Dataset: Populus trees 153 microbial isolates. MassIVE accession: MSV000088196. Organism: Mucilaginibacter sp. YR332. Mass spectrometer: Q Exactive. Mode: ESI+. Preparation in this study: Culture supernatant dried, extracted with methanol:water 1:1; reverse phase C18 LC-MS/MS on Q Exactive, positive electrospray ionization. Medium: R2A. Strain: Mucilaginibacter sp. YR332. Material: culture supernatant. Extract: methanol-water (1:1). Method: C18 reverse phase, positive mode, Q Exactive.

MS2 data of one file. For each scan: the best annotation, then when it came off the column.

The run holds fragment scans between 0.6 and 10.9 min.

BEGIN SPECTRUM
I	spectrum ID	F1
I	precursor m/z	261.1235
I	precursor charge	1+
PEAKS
(261.1235, 100) = C14H17N2O3+ (precursor)
(136.0758, 72) = C8H10NO+
(201.1235, 23)
(233.1287, 15) = C13H17N2O2+ (loss of CO)
(155.0816, 11) = C7H11N2O2+
(102.0914, 10) = C5H12NO+
(107.0493, 8) = C7H7O+
(100.0394, 8) = C4H6NO2+
(147.0441, 6) = C9H7O2+
(120.0809, 5) = C8H10N+
(215.1181, 5) = C13H15N2O+ (loss of CH2O2)
(165.1025, 5) = C9H13N2O+ (loss of C5H4O2)
(154.0863, 4) = C8H12NO2+
(137.0790, 3)
(243.1344, 3)
(202.1269, 3)
(243.1139, 2)
(197.1284, 2)
END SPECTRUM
The ion is C14H17N2O3+. Likely class: Carboxylic acids and derivatives. Observed at 97 s.

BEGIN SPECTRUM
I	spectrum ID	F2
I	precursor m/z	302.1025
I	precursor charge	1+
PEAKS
(256.0971, 100) = C15H14NO3+ (loss of CH2O2)
(302.1026, 57) = C16H16NO5+ (precursor)
(284.0920, 21) = C16H14NO4+ (loss of H2O)
(257.1006, 8)
(266.0815, 4)
(240.1023, 3)
(128.1071, 3)
(211.1079, 2)
(285.0959, 2)
(201.1235, 2)
(184.0969, 2)
(196.0759, 1)
(112.0507, 1)
(126.0663, 1)
(198.0763, 1)
(261.1235, 1)
END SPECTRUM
Ion C16H16NO5+, likely [M+H]+ of C16H15NO5; structure open. Observed at 40 s.

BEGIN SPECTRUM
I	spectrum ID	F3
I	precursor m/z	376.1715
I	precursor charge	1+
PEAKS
(217.0822, 100) = C8H13N2O5+
(182.0449, 46) = C8H8NO4+
(245.0771, 38) = C9H13N2O6+
(199.0714, 25) = C8H11N2O4+
(130.0500, 21) = C5H8NO3+
(228.0504, 16) = C9H10NO6+
(154.0500, 14) = C7H8NO3+
(102.0551, 12) = C4H8NO2+
(172.0606, 12) = C7H10NO4+
(132.1020, 11) = C6H14NO2+
(294.1450, 10) = C14H20N3O4+ (loss of CH6O4)
(210.0400, 7)
(243.1342, 7) = C11H19N2O4+
(197.1286, 6) = C10H17N2O2+
(227.0665, 6) = C9H11N2O5+
(136.0394, 6) = C7H6NO2+
(181.0610, 5) = C8H9N2O3+
(226.0829, 4) = C9H12N3O4+
END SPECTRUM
Ion C15H26N3O8+, likely [M+H]+ of C15H25N3O8; structure open. Observed at 74 s.

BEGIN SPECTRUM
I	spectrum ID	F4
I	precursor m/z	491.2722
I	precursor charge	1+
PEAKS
(201.1235, 100) = C9H17N2O3+
(391.2556, 61) = C17H35N4O6+
(191.1392, 56) = C8H19N2O3+
(301.1397, 50) = C13H21N2O6+
(283.1292, 36) = C13H19N2O5+
(102.0915, 31) = C5H12NO+
(165.1025, 15) = C9H13N2O+
(100.0394, 13) = C4H6NO2+
(154.0865, 11) = C8H12NO2+
(392.2590, 7)
(273.1447, 7) = C12H21N2O5+
(202.1272, 6)
(265.1163, 6)
(184.0972, 6) = C9H14NO3+
(302.1433, 4)
(137.1075, 4) = C8H13N2+
(255.1337, 4) = C12H19N2O4+
(227.1396, 4)
END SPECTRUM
Ion C21H39N4O9+, likely [M+H]+ of C21H38N4O9; structure open. Likely class: Fatty Acyls. Observed at 112 s.

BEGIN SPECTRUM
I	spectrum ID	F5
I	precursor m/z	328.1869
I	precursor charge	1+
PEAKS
(286.1765, 100) = C13H24N3O4+ (loss of C2H2O)
(223.1444, 19) = C12H19N2O2+
(328.1868, 17) = C15H26N3O5+ (precursor)
(269.1499, 16) = C13H21N2O4+ (loss of C2H5NO)
(227.1393, 14) = C11H19N2O3+
(282.1816, 12) = C14H24N3O3+ (loss of CH2O2)
(112.0758, 9) = C6H10NO+
(287.1801, 9)
(268.1658, 7) = C13H22N3O3+ (loss of C2H4O2)
(264.0659, 6)
(292.0607, 6)
(240.1709, 5) = C12H22N3O2+ (loss of C3H4O3)
(116.0708, 5) = C5H10NO2+
(244.1658, 4) = C11H22N3O3+ (loss of C4H4O2)
(174.9924, 4)
(181.1339, 4)
(225.1601, 3)
(185.1652, 3)
END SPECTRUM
Ion C15H26N3O5+, likely [M+H]+ of C15H25N3O5; structure open. Observed at 100 s.

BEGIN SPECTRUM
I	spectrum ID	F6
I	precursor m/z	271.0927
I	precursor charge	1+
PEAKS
(229.0822, 100) = C9H13N2O5+ (loss of C2H2O)
(183.0766, 31) = C8H11N2O3+ (loss of C3H4O3)
(139.0867, 16) = C7H11N2O+
(112.0758, 8) = C6H10NO+
(230.0858, 6)
(212.0556, 5) = C9H10NO5+ (loss of C2H5NO)
(271.0928, 4) = C11H15N2O6+ (precursor)
(211.0716, 3)
(163.0867, 3)
(142.0500, 3)
(253.0822, 3)
(181.0973, 2)
(184.0800, 2)
(225.1602, 1)
(140.0708, 1)
END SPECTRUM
Ion C11H15N2O6+, likely [M+H]+ of C11H14N2O6; structure open. Likely class: Carboxylic acids and derivatives. Observed at 94 s.

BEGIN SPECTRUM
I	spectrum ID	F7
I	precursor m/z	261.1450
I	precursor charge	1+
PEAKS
(201.1235, 100) = C9H17N2O3+ (loss of C2H4O2)
(197.1286, 57) = C10H17N2O2+ (loss of CH2O2 + H2O)
(243.1342, 46) = C11H19N2O4+ (loss of H2O)
(102.0915, 20) = C5H12NO+
(144.1021, 19) = C7H14NO2+
(136.0758, 16) = C8H10NO+
(132.1020, 13) = C6H14NO2+
(219.1342, 13) = C9H19N2O4+ (loss of C2H2O)
(165.1024, 10) = C9H13N2O+ (loss of C2H8O4)
(154.0864, 7) = C8H12NO2+
(100.0394, 7) = C4H6NO2+
(233.1287, 6)
(161.1286, 5) = C7H17N2O2+
(245.0922, 5)
(202.1271, 5)
(129.0659, 4)
(203.0816, 4)
(155.0816, 3)
END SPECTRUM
Ion C11H21N2O5+, likely [M+H]+ of C11H20N2O5; structure open. Likely class: Fatty Acyls. Observed at 84 s.
Candidates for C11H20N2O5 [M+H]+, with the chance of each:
- CC(=O)N(O)CCCCCNC(=O)CCC(=O)O (in silico), p=20%
- other, p=80%

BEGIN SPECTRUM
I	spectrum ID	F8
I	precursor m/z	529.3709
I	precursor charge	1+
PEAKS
(529.3712, 100) = C25H49N6O6+ (precursor)
(303.2395, 44) = C14H31N4O3+
(369.2499, 36) = C18H33N4O4+
(185.1287, 34) = C9H17N2O2+
(345.2501, 34) = C16H33N4O4+
(385.2449, 30) = C18H33N4O5+
(227.1393, 29) = C11H19N2O3+
(287.2444, 25) = C14H31N4O2+
(267.1344, 16) = C13H19N2O4+
(351.2392, 15) = C18H31N4O3+
(167.1181, 14) = C9H15N2O+
(427.2557, 13) = C20H35N4O6+
(243.1344, 12) = C11H19N2O4+
(201.1235, 12) = C9H17N2O3+
(168.1022, 12) = C9H14NO2+
(100.0394, 8) = C4H6NO2+
(511.3615, 6) = C25H47N6O5+ (loss of H2O)
(150.0774, 4) = C6H8N5+
END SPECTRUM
Ion C25H49N6O6+, likely [M+H]+ of C25H48N6O6; structure open. Observed at 120 s.
Candidates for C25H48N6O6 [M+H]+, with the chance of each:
- CC(=O)NCCCCCNC(=O)CCC(=O)NCCCCCNC(=O)CCC(=O)N(O)CCCCCN (in silico), p=5%
- CC(=O)NCCCCCNC(=O)CCC(=O)N(O)CCCCCNC(=O)CCC(=O)NCCCCCN (in silico), p=4%
- CC(=O)NCCCCCNC(=O)CCC(=O)NCCCCCNC(=O)CCC(=O)NCCCCCNO, p=3%
- other, p=88%

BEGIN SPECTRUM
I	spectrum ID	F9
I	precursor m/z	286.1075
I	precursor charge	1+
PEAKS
(268.0971, 100) = C16H14NO3+ (loss of H2O)
(286.1076, 22) = C16H16NO4+ (precursor)
(240.1021, 20) = C15H14NO2+ (loss of CH2O2)
(269.1005, 11)
(241.1064, 1)
(245.1285, 1)
(227.1390, 1)
END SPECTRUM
Ion C16H16NO4+, likely [M+H]+ of C16H15NO4; structure open. Observed at 101 s.
Candidates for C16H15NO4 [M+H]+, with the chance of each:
- Coumarin 343, O=C(O)c1cc2cc3c4c(c2oc1=O)CCCN4CCC3, p=38%
- Colletopyrandione, Cc1oc(=O)c(C2=Nc3ccccc3C2(C)O)c(O)c1C, p=3%
- other, p=59%

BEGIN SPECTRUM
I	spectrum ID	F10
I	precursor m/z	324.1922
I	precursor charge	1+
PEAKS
(153.1388, 100) = C9H17N2+
(209.1287, 68) = C11H17N2O2+
(181.1337, 65) = C10H17N2O+
(153.0409, 11)
(128.0707, 8) = C6H10NO2+
(154.1421, 6)
(182.1372, 5)
(324.1909, 4) = C16H26N3O4+ (precursor)
(227.1394, 4) = C11H19N2O3+ (loss of C5H7NO)
(210.1323, 4)
(137.0460, 3)
(144.1021, 3)
(296.2081, 2)
(130.0864, 2)
(251.1003, 2)
(149.0235, 1)
(100.0759, 1)
(197.1286, 1)
END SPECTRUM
Ion C16H26N3O4+, likely [M+H]+ of C16H25N3O4; structure open. Likely class: Carboxylic acids and derivatives. Observed at 119 s.

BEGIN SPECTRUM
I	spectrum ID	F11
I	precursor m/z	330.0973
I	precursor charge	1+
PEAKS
(312.0869, 100) = C17H14NO5+ (loss of H2O)
(294.0763, 57) = C17H12NO4+ (loss of 2 H2O)
(266.0814, 29) = C16H12NO3+ (loss of CH2O2 + H2O)
(238.0865, 15) = C15H12NO2+ (loss of C2H4O4)
(284.0919, 11) = C16H14NO4+ (loss of CH2O2)
(313.0902, 11)
(248.0708, 8) = C16H10NO2+ (loss of CH6O4)
(295.0797, 6)
(269.0771, 3)
(168.9956, 3)
(267.0848, 2)
(285.0961, 1)
(250.0865, 1)
(116.0707, 1)
(156.0270, 1)
(274.0713, 1)
(239.0900, 1)
(313.1659, 1)
END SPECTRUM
Ion C17H16NO6+, likely [M+H]+ of C17H15NO6; structure open. Observed at 52 s.

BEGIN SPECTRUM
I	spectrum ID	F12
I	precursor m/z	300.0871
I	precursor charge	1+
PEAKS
(282.0764, 100) = C16H12NO4+ (loss of H2O)
(264.0659, 32) = C16H10NO3+ (loss of 2 H2O)
(238.0865, 12) = C15H12NO2+ (loss of CH2O3)
(283.0798, 11)
(211.1079, 8)
(254.0815, 7) = C15H12NO3+ (loss of CH2O2)
(300.0870, 6) = C16H14NO5+ (precursor)
(137.0235, 4) = C7H5O3+
(265.0692, 3)
(236.0709, 3)
(239.0903, 1)
(169.0609, 1)
END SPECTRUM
Ion formula probably C16H14NO5+. Observed at 118 s.
